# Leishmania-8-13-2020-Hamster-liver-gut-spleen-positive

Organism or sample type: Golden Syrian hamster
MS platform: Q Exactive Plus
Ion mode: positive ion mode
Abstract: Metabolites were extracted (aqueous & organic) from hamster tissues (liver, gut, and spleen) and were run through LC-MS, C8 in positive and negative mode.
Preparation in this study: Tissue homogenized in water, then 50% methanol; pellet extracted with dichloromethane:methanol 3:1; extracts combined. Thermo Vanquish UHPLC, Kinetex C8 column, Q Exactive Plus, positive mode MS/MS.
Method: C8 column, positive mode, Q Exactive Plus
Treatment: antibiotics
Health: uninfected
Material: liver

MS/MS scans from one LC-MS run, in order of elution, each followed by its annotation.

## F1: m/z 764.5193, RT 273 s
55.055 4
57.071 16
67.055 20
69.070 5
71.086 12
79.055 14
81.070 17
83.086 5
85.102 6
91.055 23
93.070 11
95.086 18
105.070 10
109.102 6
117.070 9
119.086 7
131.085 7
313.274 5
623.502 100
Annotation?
Lipid: PE 38:6 (C43H74NO8P, [M+H]+).
Peak formulas, by exact mass: 55.055: C4H7+ | 57.071: C4H9+ | 67.055: C5H7+ | 69.070: C5H9+ | 71.086: C5H11+ | 79.055: C6H7+ | 81.070: C6H9+ | 83.086: C6H11+ | 85.102: C6H13+ | 91.055: C7H7+ | 93.070: C7H9+ | 95.086: C7H11+ | 105.070: C8H9+ | 109.102: C8H13+ | 117.070: C9H9+ | 119.086: C9H11+ | 131.085: C10H11+ | 313.274: C19H37O3+

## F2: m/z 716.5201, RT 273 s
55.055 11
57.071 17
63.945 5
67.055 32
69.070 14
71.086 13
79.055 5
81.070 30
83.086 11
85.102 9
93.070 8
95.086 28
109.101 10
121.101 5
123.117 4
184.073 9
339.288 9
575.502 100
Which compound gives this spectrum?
Composition C39H75NO8P+; not identified further. Likely class: Glycerophospholipids.
Peak formulas, by exact mass: 55.055: C4H7+ | 57.071: C4H9+ | 67.055: C5H7+ | 69.070: C5H9+ | 71.086: C5H11+ | 79.055: C6H7+ | 81.070: C6H9+ | 83.086: C6H11+ | 85.102: C6H13+ | 93.070: C7H9+ | 95.086: C7H11+ | 109.101: C8H13+ | 121.101: C9H13+ | 123.117: C9H15+ | 184.073: C5H15NO4P+ | 339.288: C21H39O3+ | 575.502: C37H67O4+

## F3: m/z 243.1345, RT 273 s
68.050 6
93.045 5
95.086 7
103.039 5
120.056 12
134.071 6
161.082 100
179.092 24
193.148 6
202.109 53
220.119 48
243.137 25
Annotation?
Composition C12H15N6+; not identified further. This ion alone may not settle the call.
Peak formulas, by exact mass: 68.050: C4H6N+ | 93.045: C5H5N2+ | 95.086: C7H11+ | 120.056: C6H6N3+ | 134.071: C7H8N3+ | 161.082: C8H9N4+ | 202.109: C10H12N5+ | 243.137: precursor

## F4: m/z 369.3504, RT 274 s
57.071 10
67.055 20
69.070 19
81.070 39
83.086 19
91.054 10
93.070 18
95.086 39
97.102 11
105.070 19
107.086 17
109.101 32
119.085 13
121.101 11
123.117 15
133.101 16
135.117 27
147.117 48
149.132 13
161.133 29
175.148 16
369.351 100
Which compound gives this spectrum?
Composition C27H45+; not identified further. Likely class: Steroids and steroid derivatives.
Peak formulas, by exact mass: 57.071: C4H9+ | 67.055: C5H7+ | 69.070: C5H9+ | 81.070: C6H9+ | 83.086: C6H11+ | 91.054: C7H7+ | 93.070: C7H9+ | 95.086: C7H11+ | 97.102: C7H13+ | 105.070: C8H9+ | 107.086: C8H11+ | 109.101: C8H13+ | 119.085: C9H11+ | 121.101: C9H13+ | 123.117: C9H15+ | 133.101: C10H13+ | 135.117: C10H15+ | 147.117: C11H15+ | 149.132: C11H17+ | 161.133: C12H17+ | 175.148: C13H19+ | 369.351: precursor

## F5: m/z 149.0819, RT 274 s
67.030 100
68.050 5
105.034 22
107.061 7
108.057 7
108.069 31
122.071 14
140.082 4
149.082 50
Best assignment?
Composition C7H9N4+; not identified further.
Peak formulas, by exact mass: 67.030: C3H3N2+ | 68.050: C4H6N+ | 107.061: C6H7N2+ | 108.069: C6H8N2+• | 122.071: C6H8N3+ | 149.082: precursor

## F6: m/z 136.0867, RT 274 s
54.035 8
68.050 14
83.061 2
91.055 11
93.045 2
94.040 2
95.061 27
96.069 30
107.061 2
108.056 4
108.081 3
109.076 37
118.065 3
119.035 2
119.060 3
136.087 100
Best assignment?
Composition C7H10N3+; not identified further.
Peak formulas, by exact mass: 54.035: C3H4N+ | 68.050: C4H6N+ | 83.061: C4H7N2+ | 93.045: C5H5N2+ | 94.040: C4H4N3+ | 95.061: C5H7N2+ | 107.061: C6H7N2+ | 108.056: C5H6N3+ | 109.076: C6H9N2+ | 119.060: C7H7N2+ | 136.087: precursor

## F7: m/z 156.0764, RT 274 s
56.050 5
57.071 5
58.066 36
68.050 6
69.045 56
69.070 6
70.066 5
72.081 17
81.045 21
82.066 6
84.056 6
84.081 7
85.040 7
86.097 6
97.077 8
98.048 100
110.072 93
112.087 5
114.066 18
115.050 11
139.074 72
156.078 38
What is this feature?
Likely formula C6H9N3O2 ([M+H]+, ion C6H10N3O2+).
Peak formulas, by exact mass: 56.050: C3H6N+ | 57.071: C4H9+ | 58.066: C3H8N+ | 68.050: C4H6N+ | 69.045: C3H5N2+ | 69.070: C5H9+ | 70.066: C4H8N+ | 72.081: C4H10N+ | 81.045: C4H5N2+ | 82.066: C5H8N+ | 84.056: C3H6N3+ | 84.081: C5H10N+ | 85.040: C3H5N2O+ | 97.077: C5H9N2+ | 110.072: C5H8N3+ | 112.087: C5H10N3+ | 114.066: C4H8N3O+ | 115.050: C4H7N2O2+ | 139.074: C6H9N3O+• | 156.078: precursor
Ranked candidates for C6H9N3O2 [M+H]+: histidine, NC(Cc1c[nH]cn1)C(=O)O (0.36) | other (0.64)

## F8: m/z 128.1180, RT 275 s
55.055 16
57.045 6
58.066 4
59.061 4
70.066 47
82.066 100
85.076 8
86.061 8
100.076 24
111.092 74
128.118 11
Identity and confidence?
Composition C6H14N3+; not identified further.
Peak formulas, by exact mass: 55.055: C4H7+ | 57.045: C2H5N2+ | 58.066: C3H8N+ | 59.061: C2H7N2+ | 70.066: C4H8N+ | 82.066: C5H8N+ | 85.076: C4H9N2+ | 111.092: C6H11N2+ | 128.118: precursor

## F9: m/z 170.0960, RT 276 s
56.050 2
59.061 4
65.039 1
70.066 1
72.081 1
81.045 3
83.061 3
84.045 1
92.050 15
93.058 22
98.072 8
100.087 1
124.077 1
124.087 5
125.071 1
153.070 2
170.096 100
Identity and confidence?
Composition C12H12N+; not identified further. Likely class: Benzene and substituted derivatives.
Peak formulas, by exact mass: 56.050: C3H6N+ | 65.039: C5H5+ | 70.066: C4H8N+ | 92.050: C6H6N+ | 93.058: C6H7N+• | 153.070: C12H9+ | 170.096: precursor

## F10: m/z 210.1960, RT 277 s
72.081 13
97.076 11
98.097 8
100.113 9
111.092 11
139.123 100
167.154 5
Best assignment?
Composition C12H24N3+; not identified further.
Peak formulas, by exact mass: 72.081: C4H10N+ | 97.076: C5H9N2+ | 98.097: C6H12N+ | 100.113: C6H14N+ | 111.092: C6H11N2+ | 139.123: C8H15N2+ | 167.154: C10H19N2+

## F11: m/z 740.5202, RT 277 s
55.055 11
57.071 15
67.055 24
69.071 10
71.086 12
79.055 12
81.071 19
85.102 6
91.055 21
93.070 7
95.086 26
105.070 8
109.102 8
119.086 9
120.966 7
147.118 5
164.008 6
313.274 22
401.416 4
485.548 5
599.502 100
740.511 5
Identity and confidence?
Lipid: PE 36:4 (C41H74NO8P, [M+H]+).
Peak formulas, by exact mass: 55.055: C4H7+ | 57.071: C4H9+ | 67.055: C5H7+ | 69.071: C5H9+ | 71.086: C5H11+ | 79.055: C6H7+ | 81.071: C6H9+ | 85.102: C6H13+ | 91.055: C7H7+ | 93.070: C7H9+ | 95.086: C7H11+ | 105.070: C8H9+ | 109.102: C8H13+ | 119.086: C9H11+ | 147.118: C11H15+ | 313.274: C19H37O3+ | 401.416: C29H53+ | 599.502: C39H67O4+

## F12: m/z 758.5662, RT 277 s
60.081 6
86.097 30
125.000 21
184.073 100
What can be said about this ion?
[M+H]+ of PC 34:2, C42H80NO8P (rule-based lipid annotation).
Peak formulas, by exact mass: 60.081: C3H10N+ | 86.097: C5H12N+ | 125.000: C2H6O4P+ | 184.073: C5H15NO4P+

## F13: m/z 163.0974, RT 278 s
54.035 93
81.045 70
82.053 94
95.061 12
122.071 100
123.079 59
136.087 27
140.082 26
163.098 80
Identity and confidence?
Composition C8H11N4+; not identified further.
Peak formulas, by exact mass: 54.035: C3H4N+ | 81.045: C4H5N2+ | 95.061: C5H7N2+ | 122.071: C6H8N3+ | 123.079: C6H9N3+• | 136.087: C7H10N3+ | 163.098: precursor

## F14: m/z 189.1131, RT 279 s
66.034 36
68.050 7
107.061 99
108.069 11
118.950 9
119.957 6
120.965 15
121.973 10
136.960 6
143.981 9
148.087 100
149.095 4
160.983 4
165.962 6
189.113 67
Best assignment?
Composition C10H13N4+; not identified further.
Peak formulas, by exact mass: 66.034: C4H4N+ | 68.050: C4H6N+ | 107.061: C6H7N2+ | 108.069: C6H8N2+• | 148.087: C8H10N3+ | 189.113: precursor

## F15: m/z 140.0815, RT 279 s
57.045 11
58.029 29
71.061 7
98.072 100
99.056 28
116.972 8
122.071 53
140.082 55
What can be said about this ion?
Composition C6H10N3O+; not identified further.
Peak formulas, by exact mass: 57.045: C2H5N2+ | 58.029: C2H4NO+ | 71.061: C3H7N2+ | 98.072: C4H8N3+ | 99.056: C4H7N2O+ | 122.071: C6H8N3+ | 140.082: precursor

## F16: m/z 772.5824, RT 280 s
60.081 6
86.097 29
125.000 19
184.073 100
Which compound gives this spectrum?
Composition C43H83NO8P+; not identified further. Likely class: Glycerophospholipids.
Peak formulas, by exact mass: 60.081: C3H10N+ | 86.097: C5H12N+ | 125.000: C2H6O4P+ | 184.073: C5H15NO4P+

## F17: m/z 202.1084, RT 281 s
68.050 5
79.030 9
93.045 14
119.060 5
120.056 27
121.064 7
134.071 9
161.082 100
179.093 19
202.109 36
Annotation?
Composition C10H12N5+; not identified further.
Peak formulas, by exact mass: 68.050: C4H6N+ | 79.030: C4H3N2+ | 93.045: C5H5N2+ | 119.060: C7H7N2+ | 120.056: C6H6N3+ | 134.071: C7H8N3+ | 161.082: C8H9N4+ | 202.109: precursor

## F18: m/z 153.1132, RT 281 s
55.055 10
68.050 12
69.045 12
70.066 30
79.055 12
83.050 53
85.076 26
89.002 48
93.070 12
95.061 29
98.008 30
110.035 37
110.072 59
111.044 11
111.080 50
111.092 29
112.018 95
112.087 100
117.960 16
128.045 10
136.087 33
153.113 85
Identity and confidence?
Composition C7H13N4+; not identified further.
Peak formulas, by exact mass: 55.055: C4H7+ | 68.050: C4H6N+ | 69.045: C3H5N2+ | 70.066: C4H8N+ | 85.076: C4H9N2+ | 95.061: C5H7N2+ | 110.072: C5H8N3+ | 111.092: C6H11N2+ | 112.087: C5H10N3+ | 136.087: C7H10N3+ | 153.113: precursor

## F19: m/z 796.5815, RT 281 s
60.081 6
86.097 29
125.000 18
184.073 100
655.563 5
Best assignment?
Composition C45H83NO8P+; not identified further. Likely class: Glycerophospholipids.
Peak formulas, by exact mass: 60.081: C3H10N+ | 86.097: C5H12N+ | 125.000: C2H6O4P+ | 184.073: C5H15NO4P+

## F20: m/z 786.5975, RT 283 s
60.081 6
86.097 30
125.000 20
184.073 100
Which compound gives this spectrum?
phosphatidylcholine; PC 36:2; C44H84NO8P; [M+H]+. Sum composition; the individual chains are not resolved.
Peak formulas, by exact mass: 60.081: C3H10N+ | 86.097: C5H12N+ | 125.000: C2H6O4P+ | 184.073: C5H15NO4P+

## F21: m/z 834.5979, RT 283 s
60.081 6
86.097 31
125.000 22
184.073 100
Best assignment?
Lipid: PC 40:6 (C48H84NO8P, [M+H]+). Only the total of carbons and double bonds is known.
Peak formulas, by exact mass: 60.081: C3H10N+ | 86.097: C5H12N+ | 125.000: C2H6O4P+ | 184.073: C5H15NO4P+

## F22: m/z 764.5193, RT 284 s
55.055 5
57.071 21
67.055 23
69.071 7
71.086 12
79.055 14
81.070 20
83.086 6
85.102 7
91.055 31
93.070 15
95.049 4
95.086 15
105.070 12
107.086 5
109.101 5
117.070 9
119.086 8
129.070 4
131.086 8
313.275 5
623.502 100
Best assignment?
[M+H]+ of PE 38:6, C43H74NO8P (rule-based lipid annotation).
Peak formulas, by exact mass: 55.055: C4H7+ | 57.071: C4H9+ | 67.055: C5H7+ | 69.071: C5H9+ | 71.086: C5H11+ | 79.055: C6H7+ | 81.070: C6H9+ | 83.086: C6H11+ | 85.102: C6H13+ | 91.055: C7H7+ | 93.070: C7H9+ | 95.049: C6H7O+ | 95.086: C7H11+ | 105.070: C8H9+ | 107.086: C8H11+ | 109.101: C8H13+ | 117.070: C9H9+ | 119.086: C9H11+ | 129.070: C10H9+ | 131.086: C10H11+ | 313.275: C19H37O3+

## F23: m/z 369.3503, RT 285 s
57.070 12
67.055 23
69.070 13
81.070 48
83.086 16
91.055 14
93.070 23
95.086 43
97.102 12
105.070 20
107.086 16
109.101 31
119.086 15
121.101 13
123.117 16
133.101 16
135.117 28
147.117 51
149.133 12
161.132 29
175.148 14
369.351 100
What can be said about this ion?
Composition C27H45+; not identified further. Likely class: Steroids and steroid derivatives.
Peak formulas, by exact mass: 57.070: C4H9+ | 67.055: C5H7+ | 69.070: C5H9+ | 81.070: C6H9+ | 83.086: C6H11+ | 91.055: C7H7+ | 93.070: C7H9+ | 95.086: C7H11+ | 97.102: C7H13+ | 105.070: C8H9+ | 107.086: C8H11+ | 109.101: C8H13+ | 119.086: C9H11+ | 121.101: C9H13+ | 123.117: C9H15+ | 133.101: C10H13+ | 135.117: C10H15+ | 147.117: C11H15+ | 149.133: C11H17+ | 161.132: C12H17+ | 175.148: C13H19+ | 369.351: precursor

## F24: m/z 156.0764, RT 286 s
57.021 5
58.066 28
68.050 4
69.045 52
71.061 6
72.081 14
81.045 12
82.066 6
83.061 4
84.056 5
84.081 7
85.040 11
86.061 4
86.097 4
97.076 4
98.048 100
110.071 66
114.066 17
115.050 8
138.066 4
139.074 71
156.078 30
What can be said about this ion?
Likely formula C6H9N3O2 ([M+H]+, ion C6H10N3O2+).
Peak formulas, by exact mass: 58.066: C3H8N+ | 68.050: C4H6N+ | 69.045: C3H5N2+ | 71.061: C3H7N2+ | 72.081: C4H10N+ | 81.045: C4H5N2+ | 82.066: C5H8N+ | 83.061: C4H7N2+ | 84.056: C3H6N3+ | 84.081: C5H10N+ | 85.040: C3H5N2O+ | 86.061: C4H8NO+ | 97.076: C5H9N2+ | 110.071: C5H8N3+ | 114.066: C4H8N3O+ | 115.050: C4H7N2O2+ | 138.066: C6H8N3O+ | 139.074: C6H9N3O+• | 156.078: precursor
Ranked candidates for C6H9N3O2 [M+H]+: histidine, NC(Cc1c[nH]cn1)C(=O)O (0.35) | other (0.65)

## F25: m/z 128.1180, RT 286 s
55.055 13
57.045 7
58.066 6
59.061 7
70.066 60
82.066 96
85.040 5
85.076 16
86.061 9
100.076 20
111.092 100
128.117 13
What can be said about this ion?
Composition C6H14N3+; not identified further.
Peak formulas, by exact mass: 55.055: C4H7+ | 57.045: C2H5N2+ | 58.066: C3H8N+ | 59.061: C2H7N2+ | 70.066: C4H8N+ | 82.066: C5H8N+ | 85.076: C4H9N2+ | 111.092: C6H11N2+ | 128.117: precursor
